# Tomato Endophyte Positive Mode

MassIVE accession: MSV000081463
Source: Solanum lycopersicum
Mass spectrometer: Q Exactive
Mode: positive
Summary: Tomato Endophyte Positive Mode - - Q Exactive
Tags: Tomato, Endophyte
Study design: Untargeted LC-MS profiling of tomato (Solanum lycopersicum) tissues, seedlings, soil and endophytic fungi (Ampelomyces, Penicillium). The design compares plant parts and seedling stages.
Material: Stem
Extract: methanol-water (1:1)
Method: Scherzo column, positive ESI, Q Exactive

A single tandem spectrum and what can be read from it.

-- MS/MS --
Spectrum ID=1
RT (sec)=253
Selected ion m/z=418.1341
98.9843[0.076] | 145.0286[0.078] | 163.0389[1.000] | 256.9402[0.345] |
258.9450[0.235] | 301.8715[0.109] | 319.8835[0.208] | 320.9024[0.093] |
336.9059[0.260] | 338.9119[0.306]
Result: Unassigned.
